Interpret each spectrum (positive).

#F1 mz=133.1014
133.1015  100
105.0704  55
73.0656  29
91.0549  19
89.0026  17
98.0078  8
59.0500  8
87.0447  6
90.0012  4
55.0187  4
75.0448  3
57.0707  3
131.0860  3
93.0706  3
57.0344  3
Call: The ion is C10H13+. Eluted at 14.7 min.
Fragment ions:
  57.0707 = C4H9+ loss of C6H4
  91.0549 = C7H7+ loss of C3H6
  93.0706 = C7H9+ loss of C3H4
  105.0704 = C8H9+ loss of C2H4
  133.1015 = C10H13+ precursor

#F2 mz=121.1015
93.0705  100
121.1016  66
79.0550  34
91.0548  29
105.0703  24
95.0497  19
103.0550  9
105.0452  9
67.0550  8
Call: The ion is C9H13+. Eluted at 14.7 min.
Fragment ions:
  67.0550 = C5H7+ loss of C4H6
  79.0550 = C6H7+ loss of C3H6
  91.0548 = C7H7+ loss of C2H6
  93.0705 = C7H9+ loss of C2H4
  105.0703 = C8H9+ loss of CH4
  121.1016 = C9H13+ precursor
Structure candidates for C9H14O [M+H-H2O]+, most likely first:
  2-methylocta-3,5,7-trien-2-ol, C=CC=CC=CC(C)(C)O (0.06)
  nona-3,5,7-trien-2-ol, CC=CC=CC=CC(C)O (0.06)
  2,6-dimethylhept-5-en-3-yn-2-ol, CC(C)=CC#CC(C)(C)O (0.04)
  other (0.84)

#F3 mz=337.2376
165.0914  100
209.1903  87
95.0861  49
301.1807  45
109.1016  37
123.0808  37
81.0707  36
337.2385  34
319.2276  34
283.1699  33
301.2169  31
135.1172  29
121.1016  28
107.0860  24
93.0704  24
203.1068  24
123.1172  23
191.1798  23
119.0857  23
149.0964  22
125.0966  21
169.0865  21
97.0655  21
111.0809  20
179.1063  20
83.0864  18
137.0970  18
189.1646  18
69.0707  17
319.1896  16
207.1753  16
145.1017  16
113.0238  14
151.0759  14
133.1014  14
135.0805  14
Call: The ion is C20H33O4+. Eluted at 14.7 min.
Fragment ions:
  69.0707 = C5H9+
  81.0707 = C6H9+
  83.0864 = C6H11+
  93.0704 = C7H9+
  95.0861 = C7H11+
  97.0655 = C6H9O+
  107.0860 = C8H11+
  109.1016 = C8H13+
  111.0809 = C7H11O+
  113.0238 = C5H5O3+
  119.0857 = C9H11+
  121.1016 = C9H13+
  123.0808 = C8H11O+
  123.1172 = C9H15+
  125.0966 = C8H13O+
  133.1014 = C10H13+
  135.0805 = C9H11O+
  135.1172 = C10H15+
  137.0970 = C9H13O+
  145.1017 = C11H13+
  149.0964 = C10H13O+
  151.0759 = C9H11O2+
  165.0914 = C10H13O2+
  169.0865 = C9H13O3+
  189.1646 = C14H21+
  191.1798 = C14H23+
  207.1753 = C14H23O+
  209.1903 = C14H25O+
  301.2169 = C20H29O2+ loss of 2 H2O
  319.2276 = C20H31O3+ loss of H2O
  337.2385 = C20H33O4+ precursor

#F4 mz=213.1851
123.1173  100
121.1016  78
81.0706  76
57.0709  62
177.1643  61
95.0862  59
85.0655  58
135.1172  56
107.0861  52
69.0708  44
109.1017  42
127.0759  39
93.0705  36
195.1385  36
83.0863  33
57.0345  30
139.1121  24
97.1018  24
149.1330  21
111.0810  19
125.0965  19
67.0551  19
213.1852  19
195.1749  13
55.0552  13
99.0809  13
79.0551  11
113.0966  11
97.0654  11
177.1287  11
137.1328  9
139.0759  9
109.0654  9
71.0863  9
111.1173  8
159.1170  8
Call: C13H25O2+; most likely C13H24O2 as [M+H]+. No structure assigned. Eluted at 14.7 min.
Fragment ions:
  55.0552 = C4H7+
  57.0345 = C3H5O+
  57.0709 = C4H9+
  67.0551 = C5H7+
  69.0708 = C5H9+
  71.0863 = C5H11+
  79.0551 = C6H7+
  81.0706 = C6H9+
  83.0863 = C6H11+
  85.0655 = C5H9O+
  93.0705 = C7H9+
  95.0862 = C7H11+
  97.0654 = C6H9O+
  97.1018 = C7H13+
  99.0809 = C6H11O+
  107.0861 = C8H11+
  109.0654 = C7H9O+
  109.1017 = C8H13+
  111.0810 = C7H11O+
  111.1173 = C8H15+
  113.0966 = C7H13O+
  123.1173 = C9H15+ loss of C4H10O2
  125.0965 = C8H13O+ loss of C5H12O
  127.0759 = C7H11O2+ loss of C6H14
  135.1172 = C10H15+ loss of C3H10O2
  137.1328 = C10H17+ loss of C3H8O2
  139.1121 = C9H15O+ loss of C4H10O
  149.1330 = C11H17+ loss of C2H8O2
  177.1643 = C13H21+ loss of 2 H2O
  195.1749 = C13H23O+ loss of H2O
  213.1852 = C13H25O2+ precursor

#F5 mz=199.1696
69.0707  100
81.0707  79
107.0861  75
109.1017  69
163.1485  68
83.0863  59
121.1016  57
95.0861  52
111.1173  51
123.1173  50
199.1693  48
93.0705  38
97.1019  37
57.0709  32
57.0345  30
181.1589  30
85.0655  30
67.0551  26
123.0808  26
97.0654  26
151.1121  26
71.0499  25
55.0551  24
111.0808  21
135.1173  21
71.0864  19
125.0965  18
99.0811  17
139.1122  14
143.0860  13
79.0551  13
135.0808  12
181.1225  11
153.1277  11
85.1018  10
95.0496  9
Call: C12H23O2+; most likely C12H22O2 as [M+H]+. No structure assigned. Eluted at 14.7 min.
Fragment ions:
  55.0551 = C4H7+
  57.0345 = C3H5O+
  57.0709 = C4H9+
  67.0551 = C5H7+
  69.0707 = C5H9+
  71.0499 = C4H7O+
  71.0864 = C5H11+
  79.0551 = C6H7+
  81.0707 = C6H9+
  83.0863 = C6H11+
  85.0655 = C5H9O+
  85.1018 = C6H13+
  93.0705 = C7H9+
  95.0496 = C6H7O+
  95.0861 = C7H11+
  97.0654 = C6H9O+
  97.1019 = C7H13+
  99.0811 = C6H11O+
  107.0861 = C8H11+ loss of C4H12O2
  109.1017 = C8H13+ loss of C4H10O2
  111.0808 = C7H11O+ loss of C5H12O
  111.1173 = C8H15+ loss of C4H8O2
  121.1016 = C9H13+ loss of C3H10O2
  123.1173 = C9H15+ loss of C3H8O2
  125.0965 = C8H13O+ loss of C4H10O
  135.1173 = C10H15+ loss of C2H8O2
  139.1122 = C9H15O+ loss of C3H8O
  151.1121 = C10H15O+ loss of C2H8O
  153.1277 = C10H17O+ loss of C2H6O
  163.1485 = C12H19+ loss of 2 H2O
  181.1589 = C12H21O+ loss of H2O
  199.1693 = C12H23O2+ precursor

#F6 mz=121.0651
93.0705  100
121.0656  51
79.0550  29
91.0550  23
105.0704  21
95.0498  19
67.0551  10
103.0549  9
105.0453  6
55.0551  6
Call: The ion is C8H9O+. Class: Benzene and substituted derivatives. Eluted at 14.7 min.
Fragment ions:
  55.0551 = C4H7+ loss of C4H2O
  67.0551 = C5H7+ loss of C3H2O
  79.0550 = C6H7+ loss of C2H2O
  91.0550 = C7H7+ loss of CH2O
  93.0705 = C7H9+ loss of CO
  95.0498 = C6H7O+ loss of C2H2
  103.0549 = C8H7+ loss of H2O
  121.0656 = C8H9O+ precursor

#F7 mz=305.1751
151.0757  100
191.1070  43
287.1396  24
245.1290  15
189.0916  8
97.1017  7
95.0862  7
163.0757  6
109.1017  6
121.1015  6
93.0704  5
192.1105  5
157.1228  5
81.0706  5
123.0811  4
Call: C18H25O4+; most likely C18H24O4 as [M+H]+. No structure assigned. Class: Benzopyrans. Eluted at 14.8 min.
Fragment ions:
  81.0706 = C6H9+
  93.0704 = C7H9+
  95.0862 = C7H11+
  97.1017 = C7H13+
  109.1017 = C8H13+
  121.1015 = C9H13+
  123.0811 = C8H11O+
  151.0757 = C9H11O2+
  157.1228 = C9H17O2+
  163.0757 = C10H11O2+
  189.0916 = C12H13O2+
  191.1070 = C12H15O2+
Structure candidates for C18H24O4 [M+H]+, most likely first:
  CC(=CCCC1(C)CCc2cc(O)c(C)c(C)c2O1)C(=O)O (in silico) (0.15)
  other (0.85)

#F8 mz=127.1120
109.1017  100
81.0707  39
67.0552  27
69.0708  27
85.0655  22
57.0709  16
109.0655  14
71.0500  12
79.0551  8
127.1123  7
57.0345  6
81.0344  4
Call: C8H15O+; most likely C8H14O as [M+H]+. No structure assigned. Eluted at 14.8 min.
Fragment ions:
  57.0345 = C3H5O+ loss of C5H10
  57.0709 = C4H9+ loss of C4H6O
  67.0552 = C5H7+ loss of C3H8O
  69.0708 = C5H9+ loss of C3H6O
  71.0500 = C4H7O+ loss of C4H8
  79.0551 = C6H7+ loss of C2H8O
  81.0707 = C6H9+ loss of C2H6O
  85.0655 = C5H9O+ loss of C3H6
  109.1017 = C8H13+ loss of H2O
  127.1123 = C8H15O+ precursor

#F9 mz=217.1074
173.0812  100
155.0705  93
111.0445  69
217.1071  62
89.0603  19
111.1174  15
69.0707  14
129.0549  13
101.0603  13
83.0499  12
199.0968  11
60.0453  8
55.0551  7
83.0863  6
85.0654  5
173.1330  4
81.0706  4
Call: The ion is C10H17O5+. Eluted at 14.8 min.
Fragment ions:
  55.0551 = C4H7+
  69.0707 = C5H9+
  81.0706 = C6H9+
  83.0499 = C5H7O+
  83.0863 = C6H11+
  85.0654 = C5H9O+
  89.0603 = C4H9O2+
  101.0603 = C5H9O2+
  111.0445 = C6H7O2+
  111.1174 = C8H15+
  129.0549 = C6H9O3+ loss of C4H8O2
  155.0705 = C8H11O3+ loss of C2H6O2
  173.0812 = C8H13O4+ loss of C2H4O
  199.0968 = C10H15O4+ loss of H2O
  217.1071 = C10H17O5+ precursor

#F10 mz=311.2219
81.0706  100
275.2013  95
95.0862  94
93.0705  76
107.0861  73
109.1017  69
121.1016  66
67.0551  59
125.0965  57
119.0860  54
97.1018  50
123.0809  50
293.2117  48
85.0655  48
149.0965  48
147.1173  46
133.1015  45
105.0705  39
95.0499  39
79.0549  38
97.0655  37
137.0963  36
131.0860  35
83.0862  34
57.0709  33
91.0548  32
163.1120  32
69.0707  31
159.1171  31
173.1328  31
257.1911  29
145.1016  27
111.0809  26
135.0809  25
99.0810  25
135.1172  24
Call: The ion is C18H31O4+. Class: Fatty Acyls. Eluted at 14.8 min.
Fragment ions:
  57.0709 = C4H9+
  67.0551 = C5H7+
  69.0707 = C5H9+
  79.0549 = C6H7+
  81.0706 = C6H9+
  83.0862 = C6H11+
  85.0655 = C5H9O+
  91.0548 = C7H7+
  93.0705 = C7H9+
  95.0499 = C6H7O+
  95.0862 = C7H11+
  97.0655 = C6H9O+
  97.1018 = C7H13+
  99.0810 = C6H11O+
  105.0705 = C8H9+
  107.0861 = C8H11+
  109.1017 = C8H13+
  111.0809 = C7H11O+
  119.0860 = C9H11+
  121.1016 = C9H13+
  123.0809 = C8H11O+
  125.0965 = C8H13O+
  131.0860 = C10H11+
  133.1015 = C10H13+
  135.0809 = C9H11O+
  135.1172 = C10H15+
  137.0963 = C9H13O+
  145.1016 = C11H13+
  147.1173 = C11H15+
  149.0965 = C10H13O+
  159.1171 = C12H15+
  163.1120 = C11H15O+
  257.1911 = C18H25O+ loss of 3 H2O
  275.2013 = C18H27O2+ loss of 2 H2O
  293.2117 = C18H29O3+ loss of H2O

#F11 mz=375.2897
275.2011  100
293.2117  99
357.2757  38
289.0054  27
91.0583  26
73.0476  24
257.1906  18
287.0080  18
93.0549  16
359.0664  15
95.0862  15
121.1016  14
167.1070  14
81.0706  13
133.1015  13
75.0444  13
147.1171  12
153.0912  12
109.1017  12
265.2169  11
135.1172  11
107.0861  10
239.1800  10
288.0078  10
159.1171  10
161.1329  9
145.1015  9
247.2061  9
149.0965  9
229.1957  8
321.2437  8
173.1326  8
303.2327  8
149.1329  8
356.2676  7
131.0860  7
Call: The ion is C24H39O3+. Eluted at 14.8 min.
Fragment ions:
  75.0444 = C3H7O2+
  81.0706 = C6H9+
  93.0549 = C3H9O3+
  95.0862 = C7H11+
  107.0861 = C8H11+
  109.1017 = C8H13+
  121.1016 = C9H13+
  131.0860 = C10H11+
  133.1015 = C10H13+
  135.1172 = C10H15+
  145.1015 = C11H13+
  147.1171 = C11H15+
  149.0965 = C10H13O+
  149.1329 = C11H17+
  153.0912 = C9H13O2+
  159.1171 = C12H15+
  161.1329 = C12H17+
  167.1070 = C10H15O2+
  173.1326 = C13H17+
  229.1957 = C17H25+
  247.2061 = C17H27O+
  257.1906 = C18H25O+
  265.2169 = C17H29O2+
  275.2011 = C18H27O2+
  293.2117 = C18H29O3+ loss of C6H10
  303.2327 = C20H31O2+ loss of C4H8O
  321.2437 = C20H33O3+ loss of C4H6

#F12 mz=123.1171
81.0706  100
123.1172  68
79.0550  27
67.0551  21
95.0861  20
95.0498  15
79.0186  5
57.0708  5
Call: The ion is C9H15+. Eluted at 14.8 min.
Fragment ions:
  57.0708 = C4H9+ loss of C5H6
  67.0551 = C5H7+ loss of C4H8
  79.0550 = C6H7+ loss of C3H8
  81.0706 = C6H9+ loss of C3H6
  95.0861 = C7H11+ loss of C2H4
  123.1172 = C9H15+ precursor

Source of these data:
Sample origin: Mus musculus
Acquired on: Q-Exactive
Study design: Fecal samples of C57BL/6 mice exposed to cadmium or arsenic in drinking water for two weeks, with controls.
Method: nanoLC Q-Exactive positive DDA
Medium: drinking water
Time: 2 weeks exposure
Material: feces
Strain: C57BL/6
Data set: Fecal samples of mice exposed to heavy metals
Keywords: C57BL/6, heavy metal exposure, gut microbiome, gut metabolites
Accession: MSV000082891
